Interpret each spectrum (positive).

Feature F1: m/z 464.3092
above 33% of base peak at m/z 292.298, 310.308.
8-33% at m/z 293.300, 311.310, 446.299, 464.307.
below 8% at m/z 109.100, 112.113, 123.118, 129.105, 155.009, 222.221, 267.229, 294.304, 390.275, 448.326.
[M+H]+ of C23H46NO6P. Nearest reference: LPE O-18:2; the fit is partial. (ether lysophosphatidylethanolamine). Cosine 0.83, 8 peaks. It comes off at 6.4 min.
Peaks: m/z 155.009 C3H8O5P+; m/z 292.298 C20H38N+ loss of C3H9O6P; m/z 310.308 C20H40NO+ loss of C3H7O5P; m/z 390.275 C20H41NO4P+ loss of C3H6O2; m/z 446.299 C23H45NO5P+ loss of H2O; m/z 464.307 precursor

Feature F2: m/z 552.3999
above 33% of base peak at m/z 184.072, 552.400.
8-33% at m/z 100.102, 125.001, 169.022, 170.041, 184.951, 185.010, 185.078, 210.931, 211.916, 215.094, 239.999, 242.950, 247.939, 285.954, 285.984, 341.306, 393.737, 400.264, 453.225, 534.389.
lysophosphatidylcholine; LPC 20:0; C28H58NO7P; [M+H]+. The spectrum gives chain length, not branching or attachment site. It comes off at 7.8 min.
Peaks: m/z 125.001 C2H6O4P+; m/z 341.306 C21H41O3+; m/z 534.389 C28H57NO6P+ loss of H2O; m/z 552.400 precursor

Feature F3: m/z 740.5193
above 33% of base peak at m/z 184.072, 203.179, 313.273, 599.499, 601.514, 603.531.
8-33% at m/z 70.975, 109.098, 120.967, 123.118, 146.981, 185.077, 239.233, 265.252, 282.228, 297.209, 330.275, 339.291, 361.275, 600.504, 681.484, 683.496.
The ion is C41H75NO8P+. Likely class: Glycerophospholipids. It comes off at 12.0 min.
Peaks: m/z 120.967 C2H2O4P+; m/z 123.118 C9H15+; m/z 203.179 C15H23+; m/z 265.252 C18H33O+; m/z 313.273 C19H37O3+; m/z 599.499 C39H67O4+ loss of C2H8NO4P; m/z 601.514 C39H69O4+ loss of C2H6NO4P; m/z 603.531 C39H71O4+ loss of C2H4NO4P; m/z 681.484 C39H70O7P+ loss of C2H5NO; m/z 683.496 C39H72O7P+ loss of C2H3NO

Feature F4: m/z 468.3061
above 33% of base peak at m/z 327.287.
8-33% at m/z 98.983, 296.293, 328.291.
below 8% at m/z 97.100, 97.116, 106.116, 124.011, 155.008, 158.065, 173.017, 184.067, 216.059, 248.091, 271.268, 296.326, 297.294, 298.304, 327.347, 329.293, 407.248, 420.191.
Fragments are those of a lysophosphatidylethanolamine. Mass fits LPE 17:0, C22H46NO7P, as [M+H]+. It comes off at 6.3 min.
Peaks: m/z 98.983 H4O4P+; m/z 296.293 C19H38NO+ loss of C3H9O6P; m/z 327.287 C20H39O3+ loss of C2H8NO4P

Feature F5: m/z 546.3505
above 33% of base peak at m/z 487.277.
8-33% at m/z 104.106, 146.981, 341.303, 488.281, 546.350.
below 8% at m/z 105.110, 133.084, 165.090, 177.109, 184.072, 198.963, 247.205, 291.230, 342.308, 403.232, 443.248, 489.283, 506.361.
C26H54NO7P, [M+Na]+: LPC 18:0 or an isomer (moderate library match). The spectrum gives chain length, not branching or attachment site. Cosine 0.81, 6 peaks. It comes off at 6.8 min.
Peaks: m/z 104.106 C5H14NO+; m/z 146.981 C2H5NaO4P+; m/z 341.303 C21H41O3+; m/z 443.248 C21H41NaO6P+ loss of C5H13NO; m/z 487.277 C23H45NaO7P+ loss of C3H9N; m/z 546.350 precursor

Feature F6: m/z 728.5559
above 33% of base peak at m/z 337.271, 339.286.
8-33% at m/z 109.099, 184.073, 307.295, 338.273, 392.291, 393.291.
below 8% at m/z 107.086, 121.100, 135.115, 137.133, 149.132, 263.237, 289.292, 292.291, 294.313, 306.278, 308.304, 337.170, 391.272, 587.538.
The ion is C41H79NO7P+. It comes off at 9.5 min.
Peaks: m/z 107.086 C8H11+; m/z 121.100 C9H13+; m/z 135.115 C10H15+; m/z 137.133 C10H17+; m/z 149.132 C11H17+; m/z 263.237 C18H31O+; m/z 294.313 C20H40N+; m/z 306.278 C20H36NO+; m/z 337.271 C21H37O3+; m/z 339.286 C21H39O3+; m/z 587.538 C39H71O3+ loss of C2H8NO4P

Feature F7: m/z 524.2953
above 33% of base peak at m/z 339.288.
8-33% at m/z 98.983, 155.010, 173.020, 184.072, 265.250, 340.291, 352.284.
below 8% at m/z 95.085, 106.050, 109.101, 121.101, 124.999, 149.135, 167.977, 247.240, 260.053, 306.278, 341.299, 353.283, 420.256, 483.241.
C24H46NO9P, [M+H]+: LPS 18:1 or an isomer (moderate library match). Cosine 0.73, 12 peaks. It comes off at 6.0 min.
Peaks: m/z 98.983 H4O4P+; m/z 106.050 C3H8NO3+; m/z 109.101 C8H13+; m/z 121.101 C9H13+; m/z 155.010 C3H8O5P+; m/z 173.020 C3H10O6P+; m/z 265.250 C18H33O+; m/z 339.288 C21H39O3+ loss of C3H8NO6P; m/z 352.284 C21H38NO3+ loss of C3H9O6P

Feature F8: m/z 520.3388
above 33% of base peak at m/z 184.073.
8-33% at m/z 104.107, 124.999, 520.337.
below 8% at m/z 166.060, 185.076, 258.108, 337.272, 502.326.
LPC 18:2, C26H50NO7P, [M+H]+; lysophosphatidylcholine by its class-specific fragments. It comes off at 5.7 min.
Peaks: m/z 104.107 C5H14NO+; m/z 124.999 C2H6O4P+; m/z 520.337 precursor

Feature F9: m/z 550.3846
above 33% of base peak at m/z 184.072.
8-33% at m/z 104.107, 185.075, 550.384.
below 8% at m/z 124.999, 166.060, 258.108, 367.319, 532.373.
Fragments are those of a lysophosphatidylcholine. Mass fits LPC 20:1, C28H56NO7P, as [M+H]+. Double-bond position and branching are not determined. It comes off at 7.0 min.
Peaks: m/z 104.107 C5H14NO+; m/z 258.108 C8H21NO6P+; m/z 532.373 C28H55NO6P+ loss of H2O; m/z 550.384 precursor

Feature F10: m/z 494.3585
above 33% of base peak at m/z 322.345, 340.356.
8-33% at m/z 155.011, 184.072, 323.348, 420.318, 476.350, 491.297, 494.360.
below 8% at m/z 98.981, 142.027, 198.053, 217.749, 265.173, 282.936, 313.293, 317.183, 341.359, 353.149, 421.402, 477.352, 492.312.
Level 3: C25H52NO6P | [M+H]+ | LPE O-20:1 or isomer. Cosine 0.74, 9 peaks. It comes off at 8.0 min.
Peaks: m/z 322.345 C22H44N+ loss of C3H9O6P; m/z 340.356 C22H46NO+ loss of C3H7O5P; m/z 476.350 C25H51NO5P+ loss of H2O; m/z 494.360 precursor

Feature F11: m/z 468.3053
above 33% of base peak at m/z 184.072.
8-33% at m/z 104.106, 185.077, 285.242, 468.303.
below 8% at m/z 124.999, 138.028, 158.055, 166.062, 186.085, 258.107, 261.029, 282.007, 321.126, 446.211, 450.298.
lysophosphatidylcholine; LPC 14:0; C22H46NO7P; [M+H]+. It comes off at 5.0 min.
Peaks: m/z 104.106 C5H14NO+; m/z 124.999 C2H6O4P+; m/z 166.062 C5H13NO3P+; m/z 258.107 C8H21NO6P+; m/z 285.242 C17H33O3+ loss of C5H14NO4P; m/z 450.298 C22H45NO6P+ loss of H2O; m/z 468.303 precursor

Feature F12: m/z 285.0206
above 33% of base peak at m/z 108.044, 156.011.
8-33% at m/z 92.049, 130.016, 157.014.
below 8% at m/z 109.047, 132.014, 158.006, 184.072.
Sulfachloropyridazine, Nc1ccc(S(=O)(=O)Nc2ccc(Cl)nn2)cc1 or a close isomer (C10H9ClN4O2S, [M+H]+). Likely class: Benzene and substituted derivatives. It comes off at 2.7 min.
Peaks: m/z 92.049 C6H6N+ loss of C4H4ClN3O2S; m/z 108.044 C6H6NO+ loss of C4H4ClN3OS; m/z 130.016 C4H5ClN3+ loss of C6H5NO2S; m/z 156.011 C6H6NO2S+ loss of C4H4ClN3
Ranked candidates for C10H9ClN4O2S [M+H]+: Sulfachloropyridazine, Nc1ccc(S(=O)(=O)Nc2ccc(Cl)nn2)cc1 0.45; Sulfaclozine, Nc1ccc(S(=O)(=O)Nc2cncc(Cl)n2)cc1 0.04; none of these 0.51

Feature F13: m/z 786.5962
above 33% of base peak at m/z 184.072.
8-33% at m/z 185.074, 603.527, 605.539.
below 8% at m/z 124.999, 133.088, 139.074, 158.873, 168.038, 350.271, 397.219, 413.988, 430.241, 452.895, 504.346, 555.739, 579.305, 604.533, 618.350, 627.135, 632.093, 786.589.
[M+H]+ of PC 36:2, C44H84NO8P (rule-based lipid annotation). It comes off at 4.4 min.
Peaks: m/z 124.999 C2H6O4P+; m/z 139.074 C8H11O2+; m/z 786.589 precursor

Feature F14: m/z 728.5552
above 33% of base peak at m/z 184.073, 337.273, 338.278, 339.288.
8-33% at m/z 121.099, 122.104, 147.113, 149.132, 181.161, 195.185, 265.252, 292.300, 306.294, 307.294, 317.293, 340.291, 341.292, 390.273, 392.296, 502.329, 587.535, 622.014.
The ion is C41H79NO7P+. Likely class: Glycerophospholipids. It comes off at 8.9 min.
Peaks: m/z 149.132 C11H17+; m/z 265.252 C18H33O+; m/z 292.300 C20H38N+; m/z 337.273 C21H37O3+; m/z 339.288 C21H39O3+; m/z 390.273 C20H41NO4P+; m/z 502.329 C26H49NO6P+; m/z 587.535 C39H71O3+ loss of C2H8NO4P

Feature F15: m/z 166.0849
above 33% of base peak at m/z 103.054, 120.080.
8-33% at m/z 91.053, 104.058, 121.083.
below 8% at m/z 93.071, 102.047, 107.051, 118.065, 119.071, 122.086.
Phenylalanine, NC(Cc1ccccc1)C(=O)O; C9H11NO2, [M+H]+. No standard was run. Likely class: Carboxylic acids and derivatives. It comes off at 0.5 min.
Peaks: m/z 91.053 C7H7+ benzyl/tropylium; m/z 103.054 C8H7+ loss of CH5NO2; m/z 120.080 C8H10N+ phenylalanine immonium
Ranked candidates for C9H11NO2 [M+H]+: Phenylalanine, NC(Cc1ccccc1)C(=O)O 0.92; none of these 0.08

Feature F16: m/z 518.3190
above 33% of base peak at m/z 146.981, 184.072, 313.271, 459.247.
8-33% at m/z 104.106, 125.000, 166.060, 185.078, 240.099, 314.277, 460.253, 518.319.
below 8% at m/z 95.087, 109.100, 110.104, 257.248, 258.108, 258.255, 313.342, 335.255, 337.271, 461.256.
The ion is C24H50NNaO7P+. Likely class: Glycerophospholipids. It comes off at 5.7 min.
Peaks: m/z 95.087 C7H11+; m/z 104.106 C5H14NO+; m/z 146.981 C2H5NaO4P+; m/z 257.248 C16H33O2+; m/z 313.271 C19H37O3+; m/z 459.247 C21H41NaO7P+ loss of C3H9N; m/z 518.319 precursor

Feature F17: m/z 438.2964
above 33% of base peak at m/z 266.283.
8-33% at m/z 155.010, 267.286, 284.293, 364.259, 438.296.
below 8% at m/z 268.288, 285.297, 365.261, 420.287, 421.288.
Tentative: LPE O-16:1 (C21H44NO6P, [M+H]+). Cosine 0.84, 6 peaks. It comes off at 6.1 min.
Peaks: m/z 155.010 C3H8O5P+; m/z 266.283 C18H36N+ loss of C3H9O6P; m/z 284.293 C18H38NO+ loss of C3H7O5P; m/z 364.259 C18H39NO4P+ loss of C3H6O2; m/z 420.287 C21H43NO5P+ loss of H2O; m/z 438.296 precursor

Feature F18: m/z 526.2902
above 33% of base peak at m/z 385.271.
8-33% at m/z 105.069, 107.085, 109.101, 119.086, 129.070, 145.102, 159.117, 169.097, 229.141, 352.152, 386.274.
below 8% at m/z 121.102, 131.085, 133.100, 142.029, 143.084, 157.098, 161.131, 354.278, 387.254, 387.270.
lysophosphatidylethanolamine; LPE 22:6; C27H44NO7P; [M+H]+. It comes off at 5.6 min.
Peaks: m/z 105.069 C8H9+; m/z 107.085 C8H11+; m/z 109.101 C8H13+; m/z 119.086 C9H11+; m/z 121.102 C9H13+; m/z 129.070 C10H9+; m/z 131.085 C10H11+; m/z 133.100 C10H13+; m/z 143.084 C11H11+; m/z 145.102 C11H13+; m/z 159.117 C12H15+; m/z 161.131 C12H17+; m/z 169.097 C6H18O3P+; m/z 229.141 C12H21O4+; m/z 352.152 C14H27NO7P+ loss of C13H18; m/z 385.271 C25H37O3+ loss of C2H8NO4P; m/z 387.254 C24H35O4+ loss of C3H10NO3P

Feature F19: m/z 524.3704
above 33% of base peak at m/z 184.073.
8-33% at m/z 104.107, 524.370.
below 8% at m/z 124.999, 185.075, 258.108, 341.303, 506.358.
Fragments are those of a lysophosphatidylcholine. Mass fits LPC 18:0, C26H54NO7P, as [M+H]+. It comes off at 6.8 min.
Peaks: m/z 104.107 C5H14NO+; m/z 124.999 C2H6O4P+; m/z 341.303 C21H41O3+ loss of C5H14NO4P; m/z 506.358 C26H53NO6P+ loss of H2O; m/z 524.370 precursor

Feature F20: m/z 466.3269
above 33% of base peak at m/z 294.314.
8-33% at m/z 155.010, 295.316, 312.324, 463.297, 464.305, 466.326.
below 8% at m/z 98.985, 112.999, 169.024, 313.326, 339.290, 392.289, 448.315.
Ion C23H49NO6P+, likely [M+H]+ of C23H48NO6P; structure open. Likely class: Glycerophospholipids. It comes off at 7.0 min.
Peaks: m/z 155.010 C3H8O5P+; m/z 294.314 C20H40N+ loss of C3H9O6P; m/z 312.324 C20H42NO+ loss of C3H7O5P; m/z 339.290 C21H39O3+ loss of C2H10NO3P; m/z 392.289 C20H43NO4P+ loss of C3H6O2; m/z 448.315 C23H47NO5P+ loss of H2O; m/z 466.326 precursor
Ranked candidates for C23H48NO6P [M+H]+: CCCCCCCCC=CCCCCCCCCNCCOP(=O)(O)OCC(O)CO (in silico) 0.09; none of these 0.91

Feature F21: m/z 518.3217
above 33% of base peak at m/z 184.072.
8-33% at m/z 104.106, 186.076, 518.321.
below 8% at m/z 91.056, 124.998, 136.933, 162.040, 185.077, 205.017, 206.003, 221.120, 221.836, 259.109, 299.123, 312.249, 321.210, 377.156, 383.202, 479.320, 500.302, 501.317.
Fragments are those of a lysophosphatidylcholine. Mass fits LPC 18:3, C26H48NO7P, as [M+H]+. It comes off at 5.2 min.
Peaks: m/z 104.106 C5H14NO+; m/z 299.123 C11H24O7P+; m/z 312.249 C18H34NO3+; m/z 518.321 precursor

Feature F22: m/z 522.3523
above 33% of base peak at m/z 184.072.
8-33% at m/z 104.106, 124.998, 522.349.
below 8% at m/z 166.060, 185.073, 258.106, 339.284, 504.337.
Lipid: LPC 18:1 (C26H52NO7P, [M+H]+). The chain is known only by its carbons and double bonds. It comes off at 6.2 min.
Peaks: m/z 104.106 C5H14NO+; m/z 124.998 C2H6O4P+; m/z 522.349 precursor

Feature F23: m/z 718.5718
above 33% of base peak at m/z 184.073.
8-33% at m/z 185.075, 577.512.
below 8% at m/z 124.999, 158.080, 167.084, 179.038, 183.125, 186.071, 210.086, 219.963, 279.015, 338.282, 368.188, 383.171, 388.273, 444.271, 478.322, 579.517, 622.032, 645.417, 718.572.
[M+H]+ of PC O-32:1, C40H80NO7P (rule-based lipid annotation). It comes off at 8.8 min.
Peaks: m/z 124.999 C2H6O4P+; m/z 718.572 precursor

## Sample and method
Species: Homo sapiens
Instrument: maXis
Run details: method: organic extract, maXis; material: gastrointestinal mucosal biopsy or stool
Project: Human dataset
